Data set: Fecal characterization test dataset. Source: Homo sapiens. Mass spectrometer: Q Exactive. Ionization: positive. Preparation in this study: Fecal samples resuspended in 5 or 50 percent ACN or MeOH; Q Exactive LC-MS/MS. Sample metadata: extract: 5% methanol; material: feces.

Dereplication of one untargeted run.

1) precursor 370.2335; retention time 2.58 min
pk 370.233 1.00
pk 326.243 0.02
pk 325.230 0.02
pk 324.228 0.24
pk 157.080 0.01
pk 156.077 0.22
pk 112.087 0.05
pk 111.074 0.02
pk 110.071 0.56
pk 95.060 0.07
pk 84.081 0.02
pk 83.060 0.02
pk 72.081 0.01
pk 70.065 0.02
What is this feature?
Level 3: related to the [M+H]+ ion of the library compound, CCCCCCCCCCCC(=O)NC(Cc1c[nH]cn1)C(=O)O, with +O2 (+31.9898 Da). That gives C18H31N3O5 ([M+H]+). Reads as two more oxygens. The formula is firmer than the structure.

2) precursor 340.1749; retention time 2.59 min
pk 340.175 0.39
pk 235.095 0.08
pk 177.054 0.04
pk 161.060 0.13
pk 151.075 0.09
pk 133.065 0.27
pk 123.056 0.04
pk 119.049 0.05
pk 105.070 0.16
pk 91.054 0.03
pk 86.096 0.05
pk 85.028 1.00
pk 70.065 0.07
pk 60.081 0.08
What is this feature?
Fragments: 161.060 C10H9O2+, 133.065 C9H9O+, 105.070 C8H9+, 85.028 C4H5O2+. Ion formula C17H26NO6+; adduct and structure open. Class: Fatty Acyls.

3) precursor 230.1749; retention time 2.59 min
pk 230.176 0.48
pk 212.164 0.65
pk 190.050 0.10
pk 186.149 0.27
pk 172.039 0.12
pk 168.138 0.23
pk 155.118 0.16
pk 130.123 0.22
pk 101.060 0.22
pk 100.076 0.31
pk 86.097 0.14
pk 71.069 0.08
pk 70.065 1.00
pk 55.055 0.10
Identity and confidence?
Ion formula C12H24NO3+; adduct and structure open.

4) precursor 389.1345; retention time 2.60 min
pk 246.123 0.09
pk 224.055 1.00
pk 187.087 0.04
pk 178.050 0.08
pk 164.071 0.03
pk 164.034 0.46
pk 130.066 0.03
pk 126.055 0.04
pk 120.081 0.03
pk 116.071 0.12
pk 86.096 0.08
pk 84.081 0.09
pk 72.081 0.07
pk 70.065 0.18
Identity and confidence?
Likely formula C19H20N2O7 ([M+H]+, ion C19H21N2O7+). Class: Carboxylic acids and derivatives.

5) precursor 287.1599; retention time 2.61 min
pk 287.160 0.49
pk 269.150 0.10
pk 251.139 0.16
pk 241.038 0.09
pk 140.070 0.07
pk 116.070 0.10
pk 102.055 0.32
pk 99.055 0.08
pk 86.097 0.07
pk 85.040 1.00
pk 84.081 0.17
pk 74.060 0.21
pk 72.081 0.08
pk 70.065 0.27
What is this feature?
Ion formula C13H23N2O5+; adduct and structure open.

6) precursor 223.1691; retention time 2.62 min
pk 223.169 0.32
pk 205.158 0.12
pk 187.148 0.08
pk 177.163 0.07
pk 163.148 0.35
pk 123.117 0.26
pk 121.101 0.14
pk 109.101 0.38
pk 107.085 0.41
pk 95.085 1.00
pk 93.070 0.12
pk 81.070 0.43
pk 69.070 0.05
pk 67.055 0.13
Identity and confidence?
Ion formula C14H23O2+; adduct and structure open.

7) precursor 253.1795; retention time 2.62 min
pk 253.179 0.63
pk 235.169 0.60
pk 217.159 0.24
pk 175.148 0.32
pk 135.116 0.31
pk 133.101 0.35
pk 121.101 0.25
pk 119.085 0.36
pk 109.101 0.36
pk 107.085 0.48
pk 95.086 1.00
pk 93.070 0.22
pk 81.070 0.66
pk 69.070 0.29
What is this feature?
Likely formula C15H24O3 ([M+H]+, ion C15H25O3+).

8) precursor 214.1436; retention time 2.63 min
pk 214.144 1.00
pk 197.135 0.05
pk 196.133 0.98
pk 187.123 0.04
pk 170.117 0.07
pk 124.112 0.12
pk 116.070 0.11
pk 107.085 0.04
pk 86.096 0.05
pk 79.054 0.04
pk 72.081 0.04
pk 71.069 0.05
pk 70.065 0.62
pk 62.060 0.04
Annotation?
Ion formula C11H20NO3+; adduct and structure open.

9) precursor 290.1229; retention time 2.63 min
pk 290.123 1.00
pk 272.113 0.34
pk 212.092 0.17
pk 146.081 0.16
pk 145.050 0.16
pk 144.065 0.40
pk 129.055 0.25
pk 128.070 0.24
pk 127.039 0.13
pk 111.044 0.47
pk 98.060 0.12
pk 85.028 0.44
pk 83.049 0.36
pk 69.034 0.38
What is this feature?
Ion formula C12H20NO7+; adduct and structure open.

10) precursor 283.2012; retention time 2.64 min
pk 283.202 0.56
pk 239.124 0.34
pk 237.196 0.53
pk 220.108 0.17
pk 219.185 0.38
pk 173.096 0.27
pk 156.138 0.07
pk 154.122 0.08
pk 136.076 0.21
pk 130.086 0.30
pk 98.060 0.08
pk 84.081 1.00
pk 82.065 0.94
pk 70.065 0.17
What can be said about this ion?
Ion formula C15H27N2O3+; adduct and structure open. Class: Carboxylic acids and derivatives.

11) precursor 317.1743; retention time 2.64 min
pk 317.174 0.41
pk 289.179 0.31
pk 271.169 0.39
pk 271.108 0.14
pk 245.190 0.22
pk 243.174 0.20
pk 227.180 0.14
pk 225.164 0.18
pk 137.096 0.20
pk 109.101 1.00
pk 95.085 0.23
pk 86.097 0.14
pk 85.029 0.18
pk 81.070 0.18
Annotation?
Formula only (level 4): ion C19H25O4+; adduct uncertain.

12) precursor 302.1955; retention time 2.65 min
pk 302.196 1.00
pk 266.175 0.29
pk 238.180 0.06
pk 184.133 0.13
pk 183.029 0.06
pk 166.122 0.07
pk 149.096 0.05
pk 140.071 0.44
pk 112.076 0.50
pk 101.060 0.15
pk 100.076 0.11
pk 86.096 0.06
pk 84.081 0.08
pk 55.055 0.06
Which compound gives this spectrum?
Likely formula C15H27NO5 ([M+H]+, ion C15H28NO5+).

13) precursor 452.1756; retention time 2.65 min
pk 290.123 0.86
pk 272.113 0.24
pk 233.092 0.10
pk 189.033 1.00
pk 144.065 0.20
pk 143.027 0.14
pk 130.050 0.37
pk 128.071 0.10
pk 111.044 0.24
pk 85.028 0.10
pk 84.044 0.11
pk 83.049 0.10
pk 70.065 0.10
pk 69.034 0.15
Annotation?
Ion formula C18H30NO12+; adduct and structure open.

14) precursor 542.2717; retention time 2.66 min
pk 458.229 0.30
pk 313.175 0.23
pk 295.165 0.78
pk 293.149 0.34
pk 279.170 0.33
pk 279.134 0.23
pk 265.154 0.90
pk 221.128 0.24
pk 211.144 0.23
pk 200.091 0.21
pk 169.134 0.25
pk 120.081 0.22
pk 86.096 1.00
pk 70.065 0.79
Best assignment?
Likely formula C25H39N3O10 ([M+H]+, ion C25H40N3O10+).
Candidates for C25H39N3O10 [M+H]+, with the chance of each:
  0.16 CC(C)CC(NC(=O)C(NCC(=O)C(O)C(O)C(O)CO)C(C)O)C(=O)NC(Cc1ccccc1)C(=O)O (in silico)
  0.03 CCC(C)C(NC(=O)C(NCC(=O)C(O)C(O)C(O)CO)C(C)O)C(=O)NC(Cc1ccccc1)C(=O)O (in silico)
  0.81 none of these

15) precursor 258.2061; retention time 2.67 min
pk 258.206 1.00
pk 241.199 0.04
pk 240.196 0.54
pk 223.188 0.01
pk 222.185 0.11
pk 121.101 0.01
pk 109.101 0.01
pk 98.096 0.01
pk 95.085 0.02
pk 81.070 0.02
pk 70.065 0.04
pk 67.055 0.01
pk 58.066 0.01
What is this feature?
Likely formula C14H27NO3 ([M+H]+, ion C14H28NO3+).
Candidates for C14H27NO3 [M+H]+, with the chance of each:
  0.21 CC1NC(CCCCCCCC(=O)O)CCC1O
  0.79 none of these

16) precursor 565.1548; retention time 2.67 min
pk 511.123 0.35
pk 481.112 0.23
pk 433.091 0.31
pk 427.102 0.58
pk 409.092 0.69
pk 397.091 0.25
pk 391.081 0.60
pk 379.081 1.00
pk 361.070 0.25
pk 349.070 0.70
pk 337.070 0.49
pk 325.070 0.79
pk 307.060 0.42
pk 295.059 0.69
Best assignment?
Peaks explained: 511.123 C26H23O11+, 427.102 C22H19O9+, 337.070 C19H13O6+, 325.070 C18H13O6+, 307.060 C18H11O5+, 295.059 C17H11O5+. Neutral formula C26H28O14 ([M+H]+); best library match Isoschaftoside, SMILES c1(C2OCC(O)C(O)C2O)c(O)c(C2OC(CO)C(O)C(O)C2O)c2oc(-c3ccc(O)cc3)cc(=O)c2c1O. Could also be Schaftoside (O=c1cc(-c2ccc(O)cc2)oc2c(C3OCC(O)C(O)C3O)c(O)c(C3OC(CO)C(O)C(O)C3O)c(O)c12).

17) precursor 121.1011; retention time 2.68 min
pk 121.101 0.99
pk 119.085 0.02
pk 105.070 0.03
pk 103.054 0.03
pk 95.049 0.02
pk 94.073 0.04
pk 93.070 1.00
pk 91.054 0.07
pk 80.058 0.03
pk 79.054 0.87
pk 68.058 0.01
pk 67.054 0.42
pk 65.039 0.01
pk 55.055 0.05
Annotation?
Ion formula C9H13+; adduct and structure open.

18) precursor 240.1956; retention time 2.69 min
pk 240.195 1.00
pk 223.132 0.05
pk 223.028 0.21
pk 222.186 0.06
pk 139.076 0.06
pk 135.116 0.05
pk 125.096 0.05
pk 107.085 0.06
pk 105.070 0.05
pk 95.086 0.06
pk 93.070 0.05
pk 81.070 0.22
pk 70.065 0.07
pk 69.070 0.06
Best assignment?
Ion formula C14H26NO2+; adduct and structure open.

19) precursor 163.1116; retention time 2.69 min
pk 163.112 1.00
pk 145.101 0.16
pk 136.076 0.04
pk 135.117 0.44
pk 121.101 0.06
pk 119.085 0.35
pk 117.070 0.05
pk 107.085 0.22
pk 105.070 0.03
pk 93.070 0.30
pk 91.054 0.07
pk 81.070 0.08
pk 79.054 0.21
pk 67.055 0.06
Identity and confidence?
Ion formula C11H15O+; adduct and structure open.

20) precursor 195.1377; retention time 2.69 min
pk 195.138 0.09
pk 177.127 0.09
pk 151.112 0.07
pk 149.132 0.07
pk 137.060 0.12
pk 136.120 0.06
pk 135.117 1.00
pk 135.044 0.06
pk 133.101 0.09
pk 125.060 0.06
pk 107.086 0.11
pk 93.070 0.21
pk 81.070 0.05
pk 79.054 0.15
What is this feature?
Fragment formulas: 137.060 C8H9O2+, 135.117 C10H15+, 93.070 C7H9+, 79.054 C6H7+. Ion formula C12H19O2+; adduct and structure open.
